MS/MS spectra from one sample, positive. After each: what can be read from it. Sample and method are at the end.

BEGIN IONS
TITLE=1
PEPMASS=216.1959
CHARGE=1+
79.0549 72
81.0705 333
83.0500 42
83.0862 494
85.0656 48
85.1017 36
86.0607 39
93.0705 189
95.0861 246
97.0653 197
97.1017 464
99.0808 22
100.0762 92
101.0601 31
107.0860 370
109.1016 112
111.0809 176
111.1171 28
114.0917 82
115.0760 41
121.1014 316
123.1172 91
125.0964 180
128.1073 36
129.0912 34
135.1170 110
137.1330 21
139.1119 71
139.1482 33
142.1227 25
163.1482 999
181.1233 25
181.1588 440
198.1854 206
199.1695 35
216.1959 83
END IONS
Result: The ion is C12H26NO2+. Estimated probability 1.00. tR 6.8 min.
Assigned peaks: 79.0549 C6H7+; 81.0705 C6H9+; 83.0500 C5H7O+; 83.0862 C6H11+; 85.0656 C5H9O+; 93.0705 C7H9+; 95.0861 C7H11+; 97.0653 C6H9O+; 97.1017 C7H13+; 100.0762 C5H10NO+; 107.0860 C8H11+; 109.1016 C8H13+; 111.0809 C7H11O+; 114.0917 C6H12NO+; 115.0760 C6H11O2+; 121.1014 C9H13+ (loss of C3H13NO2); 123.1172 C9H15+ (loss of C3H11NO2); 135.1170 C10H15+ (loss of C2H11NO2); 139.1119 C9H15O+ (loss of C3H11NO); 163.1482 C12H19+ (loss of 2 H2O + NH3); 181.1588 C12H21O+ (loss of H2O + NH3); 198.1854 C12H24NO+ (loss of H2O); 216.1959 C12H26NO2+ precursor

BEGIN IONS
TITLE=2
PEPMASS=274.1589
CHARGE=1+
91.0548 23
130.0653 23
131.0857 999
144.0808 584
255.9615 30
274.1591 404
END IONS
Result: Ion C20H20N+, likely [M+H]+ of C20H19N; structure open. Estimated probability 0.95. tR 7.1 min.
Assigned peaks: 131.0857 C10H11+; 144.0808 C10H10N+; 274.1591 C20H20N+ precursor

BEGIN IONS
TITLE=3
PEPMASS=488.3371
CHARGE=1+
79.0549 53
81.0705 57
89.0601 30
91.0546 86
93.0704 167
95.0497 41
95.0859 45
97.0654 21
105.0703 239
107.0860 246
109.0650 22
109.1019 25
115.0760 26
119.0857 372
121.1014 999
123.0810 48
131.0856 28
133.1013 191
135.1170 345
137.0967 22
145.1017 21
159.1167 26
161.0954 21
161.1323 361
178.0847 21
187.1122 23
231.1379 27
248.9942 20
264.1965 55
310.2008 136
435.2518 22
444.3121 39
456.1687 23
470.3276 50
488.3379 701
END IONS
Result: The ion is C29H46NO5+. Estimated probability 1.00. tR 7.1 min.
Assigned peaks: 79.0549 C6H7+; 81.0705 C6H9+; 91.0546 C7H7+; 93.0704 C7H9+; 95.0497 C6H7O+; 95.0859 C7H11+; 105.0703 C8H9+; 107.0860 C8H11+; 119.0857 C9H11+; 121.1014 C9H13+; 123.0810 C8H11O+; 133.1013 C10H13+; 135.1170 C10H15+; 161.1323 C12H17+; 264.1965 C16H26NO2+; 470.3276 C29H44NO4+ (loss of H2O); 488.3379 C29H46NO5+ precursor

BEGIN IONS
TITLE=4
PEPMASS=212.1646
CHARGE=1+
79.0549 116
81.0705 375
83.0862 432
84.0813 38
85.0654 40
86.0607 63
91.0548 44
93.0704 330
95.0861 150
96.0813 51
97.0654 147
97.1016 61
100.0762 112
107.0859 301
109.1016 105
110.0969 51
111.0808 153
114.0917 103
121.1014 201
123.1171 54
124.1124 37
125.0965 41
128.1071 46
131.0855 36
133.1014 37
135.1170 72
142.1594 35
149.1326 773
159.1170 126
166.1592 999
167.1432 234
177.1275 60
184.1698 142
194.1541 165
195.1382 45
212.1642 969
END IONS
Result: The ion is C12H22NO2+. Estimated probability 1.00. tR 6.7 min.
Assigned peaks: 79.0549 C6H7+; 81.0705 C6H9+; 83.0862 C6H11+; 86.0607 C4H8NO+; 91.0548 C7H7+; 93.0704 C7H9+; 95.0861 C7H11+; 96.0813 C6H10N+; 97.0654 C6H9O+; 97.1016 C7H13+; 100.0762 C5H10NO+; 107.0859 C8H11+; 109.1016 C8H13+; 110.0969 C7H12N+; 111.0808 C7H11O+; 114.0917 C6H12NO+ (loss of C6H10O); 121.1014 C9H13+ (loss of C3H9NO2); 123.1171 C9H15+ (loss of C3H7NO2); 125.0965 C8H13O+ (loss of C4H9NO); 128.1071 C7H14NO+ (loss of C5H8O); 135.1170 C10H15+ (loss of C2H7NO2); 149.1326 C11H17+ (loss of CH5NO2); 159.1170 C12H15+ (loss of 2 H2O + NH3); 166.1592 C11H20N+ (loss of CH2O2); 167.1432 C11H19O+ (loss of CH3NO); 177.1275 C12H17O+ (loss of H2O + NH3); 184.1698 C11H22NO+ (loss of CO); 194.1541 C12H20NO+ (loss of H2O); 195.1382 C12H19O2+ (loss of NH3); 212.1642 C12H22NO2+ precursor

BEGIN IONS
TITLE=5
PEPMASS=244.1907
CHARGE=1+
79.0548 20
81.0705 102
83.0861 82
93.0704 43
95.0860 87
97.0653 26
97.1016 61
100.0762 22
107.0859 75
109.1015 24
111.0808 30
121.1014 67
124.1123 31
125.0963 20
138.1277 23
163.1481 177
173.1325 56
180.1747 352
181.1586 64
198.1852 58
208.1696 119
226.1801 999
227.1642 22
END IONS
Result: Ion C13H26NO3+, likely [M+H]+ of C13H25NO3; structure open. Estimated probability 0.99. tR 7.3 min.
Assigned peaks: 81.0705 C6H9+; 83.0861 C6H11+; 93.0704 C7H9+; 95.0860 C7H11+; 97.1016 C7H13+; 107.0859 C8H11+; 121.1014 C9H13+; 163.1481 C12H19+ (loss of CH7NO3); 173.1325 C13H17+ (loss of H9NO3); 180.1747 C12H22N+ (loss of CH2O2 + H2O); 181.1586 C12H21O+ (loss of CH5NO2); 198.1852 C12H24NO+ (loss of CH2O2); 208.1696 C13H22NO+ (loss of 2 H2O); 226.1801 C13H24NO2+ (loss of H2O)
Possible structures for C13H25NO3 [M+H]+ (probability): 21% 13-amino-13-oxotridecanoic acid, NC(=O)CCCCCCCCCCCC(=O)O (in silico); 79% not listed

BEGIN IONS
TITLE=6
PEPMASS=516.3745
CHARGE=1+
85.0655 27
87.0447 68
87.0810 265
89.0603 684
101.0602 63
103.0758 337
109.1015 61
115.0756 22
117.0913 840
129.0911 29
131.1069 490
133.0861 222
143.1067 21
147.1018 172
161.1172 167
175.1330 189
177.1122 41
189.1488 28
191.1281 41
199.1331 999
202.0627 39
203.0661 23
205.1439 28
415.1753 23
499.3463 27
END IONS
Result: Ion C24H54NO10+, likely [M+NH4]+ of C24H50O10; structure open. Estimated probability 0.98. tR 7.1 min.
Assigned peaks: 87.0447 C4H7O2+; 87.0810 C5H11O+; 89.0603 C4H9O2+; 101.0602 C5H9O2+; 103.0758 C5H11O2+; 109.1015 C8H13+; 117.0913 C6H13O2+; 131.1069 C7H15O2+; 133.0861 C6H13O3+; 147.1018 C7H15O3+; 161.1172 C8H17O3+; 175.1330 C9H19O3+; 177.1122 C8H17O4+; 191.1281 C9H19O4+; 199.1331 C11H19O3+
Possible structures for C24H50O10 [M+NH4]+ (probability): 9% CC(C)OCCOCCOCCOCCOCCOCCOCCOCCOCCOC(C)C; 3% CCCOCCOCCOCCOCCOCCOCCOCCOCCOCCOCCC; 88% not listed

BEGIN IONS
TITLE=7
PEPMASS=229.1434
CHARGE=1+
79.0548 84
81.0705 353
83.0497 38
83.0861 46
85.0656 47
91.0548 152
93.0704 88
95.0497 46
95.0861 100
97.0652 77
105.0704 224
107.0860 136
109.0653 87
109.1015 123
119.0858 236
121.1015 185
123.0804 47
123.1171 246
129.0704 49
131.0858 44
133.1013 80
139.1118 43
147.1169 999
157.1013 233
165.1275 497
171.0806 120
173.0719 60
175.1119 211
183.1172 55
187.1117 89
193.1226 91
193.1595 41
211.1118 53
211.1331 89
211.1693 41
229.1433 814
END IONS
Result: Level 3: C12H20O4 | [M+H]+ | FA 12:2;O2 or isomer. Only the carbons, unsaturation and extra oxygens of the chain are known. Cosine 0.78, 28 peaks. tR 7.0 min.
Assigned peaks: 79.0548 C6H7+; 81.0705 C6H9+; 83.0497 C5H7O+; 83.0861 C6H11+; 85.0656 C5H9O+; 91.0548 C7H7+; 93.0704 C7H9+; 95.0497 C6H7O+; 95.0861 C7H11+; 97.0652 C6H9O+; 105.0704 C8H9+; 107.0860 C8H11+; 109.0653 C7H9O+; 109.1015 C8H13+; 119.0858 C9H11+; 121.1015 C9H13+; 123.0804 C8H11O+; 123.1171 C9H15+; 129.0704 C10H9+; 133.1013 C10H13+ (loss of C2H8O4); 147.1169 C11H15+ (loss of CH6O4); 157.1013 C12H13+ (loss of H8O4); 165.1275 C11H17O+ (loss of CH2O2 + H2O); 175.1119 C12H15O+ (loss of 3 H2O); 193.1226 C12H17O2+ (loss of 2 H2O); 229.1433 C12H21O4+ precursor

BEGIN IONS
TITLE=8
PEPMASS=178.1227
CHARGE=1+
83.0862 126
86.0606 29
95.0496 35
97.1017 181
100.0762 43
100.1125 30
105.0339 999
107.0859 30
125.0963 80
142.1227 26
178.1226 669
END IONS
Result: The ion is C11H16NO+. Estimated probability 1.00. tR 6.8 min.
Assigned peaks: 83.0862 C6H11+ (loss of C5H5NO); 97.1017 C7H13+ (loss of C4H3NO); 100.0762 C5H10NO+ (loss of C6H6); 105.0339 C7H5O+ (loss of C4H11N); 125.0963 C8H13O+ (loss of C3H3N); 178.1226 C11H16NO+ precursor

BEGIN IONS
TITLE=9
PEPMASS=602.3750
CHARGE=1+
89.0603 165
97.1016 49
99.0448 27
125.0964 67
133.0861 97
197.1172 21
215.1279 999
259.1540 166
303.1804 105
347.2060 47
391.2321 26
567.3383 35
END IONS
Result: Ion C27H56NO13+, likely [M+NH4]+ of C27H52O13; structure open. Estimated probability 0.98. tR 6.7 min.
Assigned peaks: 89.0603 C4H9O2+; 97.1016 C7H13+; 125.0964 C8H13O+; 133.0861 C6H13O3+; 215.1279 C11H19O4+; 259.1540 C13H23O5+; 303.1804 C15H27O6+
Possible structures for C27H52O13 [M+NH4]+ (probability): 15% O=C(O)CCCCCCCC(=O)OCCOCCOCCOCCOCCOCCOCCOCCOCCO (in silico); 7% O=C(CCCCCCCC(=O)OCCOCCOCCOCCOCCO)OCCOCCOCCOCCO (in silico); 78% not listed

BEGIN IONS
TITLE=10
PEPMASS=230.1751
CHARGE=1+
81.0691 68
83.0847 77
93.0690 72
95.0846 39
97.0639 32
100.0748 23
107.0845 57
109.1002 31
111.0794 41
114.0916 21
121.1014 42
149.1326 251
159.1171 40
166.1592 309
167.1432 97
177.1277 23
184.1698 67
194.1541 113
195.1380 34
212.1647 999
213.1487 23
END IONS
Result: Ion C12H24NO3+, likely [M+H]+ of C12H23NO3; structure open. Estimated probability 0.98. tR 6.7 min.
Assigned peaks: 121.1014 C9H13+; 149.1326 C11H17+ (loss of CH7NO3); 159.1171 C12H15+ (loss of H9NO3); 166.1592 C11H20N+ (loss of CH2O2 + H2O); 167.1432 C11H19O+ (loss of CH5NO2); 184.1698 C11H22NO+ (loss of CH2O2); 194.1541 C12H20NO+ (loss of 2 H2O); 212.1647 C12H22NO2+ (loss of H2O)
Possible structures for C12H23NO3 [M+H]+ (probability): 21% 12-amino-12-oxododecanoic acid, NC(=O)CCCCCCCCCCC(=O)O (in silico); 79% not listed

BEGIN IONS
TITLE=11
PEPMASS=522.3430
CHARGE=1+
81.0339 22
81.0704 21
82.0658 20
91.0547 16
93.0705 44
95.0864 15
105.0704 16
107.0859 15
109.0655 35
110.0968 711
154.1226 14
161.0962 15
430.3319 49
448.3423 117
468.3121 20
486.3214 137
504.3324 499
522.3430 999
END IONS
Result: The ion is C29H48NO7+. Estimated probability 1.00. tR 6.7 min.
Assigned peaks: 93.0705 C7H9+; 109.0655 C7H9O+; 110.0968 C7H12N+; 430.3319 C27H44NO3+ (loss of C2H4O4); 448.3423 C27H46NO4+ (loss of C2H2O3); 486.3214 C29H44NO5+ (loss of 2 H2O); 504.3324 C29H46NO6+ (loss of H2O); 522.3430 C29H48NO7+ precursor

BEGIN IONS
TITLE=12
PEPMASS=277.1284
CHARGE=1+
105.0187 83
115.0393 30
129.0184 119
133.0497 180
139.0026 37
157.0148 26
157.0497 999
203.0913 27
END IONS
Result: C12H20O7, seen as [M+H]+. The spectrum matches Triethyl citrate, CCOC(=O)CC(O)(CC(=O)OCC)C(=O)OCC (MSI level 2). tR 7.0 min.
Assigned peaks: 105.0187 C3H5O4+; 115.0393 C5H7O3+; 129.0184 C5H5O4+; 133.0497 C5H9O4+; 157.0497 C7H9O4+; 203.0913 C9H15O5+ (loss of C3H6O2)

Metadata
Source given for the study: environmental samples
Acquired on: Q Exactive
Study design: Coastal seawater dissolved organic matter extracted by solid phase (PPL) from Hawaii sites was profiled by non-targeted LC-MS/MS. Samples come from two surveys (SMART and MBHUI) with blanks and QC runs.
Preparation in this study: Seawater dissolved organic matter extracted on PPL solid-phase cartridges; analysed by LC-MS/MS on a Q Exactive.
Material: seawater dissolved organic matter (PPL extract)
Extract: PPL solid phase extraction
Setting: coastal survey (MBHUI)
Dataset: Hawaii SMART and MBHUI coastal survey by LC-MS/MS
Tags: DOM, Hawaii, Non-targeted LC-MS/MS
